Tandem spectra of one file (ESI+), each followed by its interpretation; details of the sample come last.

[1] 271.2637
Masse 271.2632, Int. 100 [precursor] / Masse 57.0710, Int. 56 [C4H9+] / Masse 103.0759, Int. 38 [C5H11O2+ loss of C12H24] / Masse 71.0865, Int. 33 [C5H11+] / Masse 69.0709, Int. 23 [C5H9+] / Masse 117.0914, Int. 21 [C6H13O2+ loss of C11H22] / Masse 85.1021, Int. 20 [C6H13+ loss of C11H22O2] / Masse 83.0864, Int. 16 [C6H11+ loss of C11H24O2] / Masse 55.0554, Int. 14 [C4H7+] / Masse 97.1019, Int. 13 [C7H13+ loss of C10H22O2] / Masse 131.1069, Int. 8 [C7H15O2+ loss of C10H20] / Masse 135.1170, Int. 8 [C10H15+ loss of C7H20O2] / Masse 95.0864, Int. 8 [C7H11+ loss of C10H24O2] / Masse 89.0605, Int. 8
Call: C17H35O2+; most likely C17H34O2 as [M+H]+. No structure assigned. Estimated probability 0.99. Retention time: 49.3 min.
Chance of each structure for C17H34O2 [M+H]+: Methyl hexadecanoate, CCCCCCCCCCCCCCCC(=O)OC, p=0.38; not listed, p=0.62

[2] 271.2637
Masse 271.2632, Int. 100 [precursor] / Masse 57.0709, Int. 45 [C4H9+] / Masse 103.0760, Int. 34 [C5H11O2+ loss of C12H24] / Masse 71.0865, Int. 30 [C5H11+] / Masse 117.0916, Int. 20 [C6H13O2+ loss of C11H22] / Masse 69.0708, Int. 19 [C5H9+] / Masse 83.0863, Int. 17 [C6H11+ loss of C11H24O2] / Masse 97.1018, Int. 12 [C7H13+ loss of C10H22O2] / Masse 85.1019, Int. 11 [C6H13+ loss of C11H22O2] / Masse 95.0863, Int. 9 [C7H11+ loss of C10H24O2] / Masse 55.0553, Int. 7 [C4H7+] / Masse 81.0708, Int. 7 [C6H9+ loss of C11H26O2] / Masse 121.1016, Int. 6 [C9H13+ loss of C8H22O2] / Masse 97.0656, Int. 6 [C6H9O+ loss of C11H26O]
Call: C17H35O2+; most likely C17H34O2 as [M+H]+. No structure assigned. Class: Fatty Acyls. Estimated probability 0.99. Retention time: 49.3 min.
Chance of each structure for C17H34O2 [M+H]+: Methyl hexadecanoate, CCCCCCCCCCCCCCCC(=O)OC, p=0.38; not listed, p=0.62

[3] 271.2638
Masse 271.2631, Int. 100 [precursor] / Masse 57.0710, Int. 54 [C4H9+] / Masse 103.0760, Int. 38 [C5H11O2+ loss of C12H24] / Masse 71.0865, Int. 29 [C5H11+] / Masse 69.0708, Int. 28 [C5H9+] / Masse 117.0916, Int. 24 [C6H13O2+ loss of C11H22] / Masse 83.0863, Int. 20 [C6H11+ loss of C11H24O2] / Masse 85.1019, Int. 19 [C6H13+ loss of C11H22O2] / Masse 97.1018, Int. 15 [C7H13+ loss of C10H22O2] / Masse 55.0552, Int. 11 [C4H7+] / Masse 89.0604, Int. 8 / Masse 95.0860, Int. 8 [C7H11+ loss of C10H24O2] / Masse 121.1014, Int. 8 [C9H13+ loss of C8H22O2] / Masse 131.1067, Int. 8 [C7H15O2+ loss of C10H20]
Call: C17H35O2+; most likely C17H34O2 as [M+H]+. No structure assigned. Estimated probability 0.99. Retention time: 49.3 min.
Chance of each structure for C17H34O2 [M+H]+: Methyl hexadecanoate, CCCCCCCCCCCCCCCC(=O)OC, p=0.38; not listed, p=0.62

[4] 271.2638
Masse 271.2632, Int. 100 [precursor] / Masse 57.0709, Int. 55 [C4H9+] / Masse 103.0759, Int. 34 [C5H11O2+ loss of C12H24] / Masse 71.0865, Int. 31 [C5H11+] / Masse 69.0709, Int. 21 [C5H9+] / Masse 83.0864, Int. 19 [C6H11+ loss of C11H24O2] / Masse 85.1020, Int. 18 [C6H13+ loss of C11H22O2] / Masse 117.0914, Int. 17 [C6H13O2+ loss of C11H22] / Masse 97.1018, Int. 13 [C7H13+ loss of C10H22O2] / Masse 95.0863, Int. 9 [C7H11+ loss of C10H24O2] / Masse 55.0554, Int. 8 [C4H7+] / Masse 121.1015, Int. 8 [C9H13+ loss of C8H22O2] / Masse 89.0604, Int. 7 / Masse 135.1170, Int. 7 [C10H15+ loss of C7H20O2]
Call: C17H35O2+; most likely C17H34O2 as [M+H]+. No structure assigned. Estimated probability 0.99. Retention time: 49.3 min.
Chance of each structure for C17H34O2 [M+H]+: Methyl hexadecanoate, CCCCCCCCCCCCCCCC(=O)OC, p=0.38; not listed, p=0.62

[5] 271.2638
Masse 271.2632, Int. 100 [precursor] / Masse 57.0710, Int. 46 [C4H9+] / Masse 103.0760, Int. 41 [C5H11O2+ loss of C12H24] / Masse 71.0864, Int. 27 [C5H11+] / Masse 117.0914, Int. 20 [C6H13O2+ loss of C11H22] / Masse 69.0709, Int. 18 [C5H9+] / Masse 83.0862, Int. 17 [C6H11+ loss of C11H24O2] / Masse 97.1019, Int. 14 [C7H13+ loss of C10H22O2] / Masse 85.1020, Int. 13 [C6H13+ loss of C11H22O2] / Masse 55.0553, Int. 11 [C4H7+] / Masse 81.0708, Int. 11 [C6H9+ loss of C11H26O2] / Masse 135.1172, Int. 7 [C10H15+ loss of C7H20O2] / Masse 121.1018, Int. 6 [C9H13+ loss of C8H22O2] / Masse 139.1118, Int. 4 [C9H15O+ loss of C8H20O]
Call: C17H35O2+; most likely C17H34O2 as [M+H]+. No structure assigned. Estimated probability 0.99. Retention time: 49.4 min.
Chance of each structure for C17H34O2 [M+H]+: Methyl hexadecanoate, CCCCCCCCCCCCCCCC(=O)OC, p=0.38; not listed, p=0.62

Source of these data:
Organism or sample type: Streptomyces coelicolor
Instrument: Diones UltiMate 3000
Preparation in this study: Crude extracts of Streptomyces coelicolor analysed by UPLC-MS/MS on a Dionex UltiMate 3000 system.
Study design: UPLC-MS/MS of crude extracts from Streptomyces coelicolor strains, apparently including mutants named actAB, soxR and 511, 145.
Title: Streptomyces data August 2019
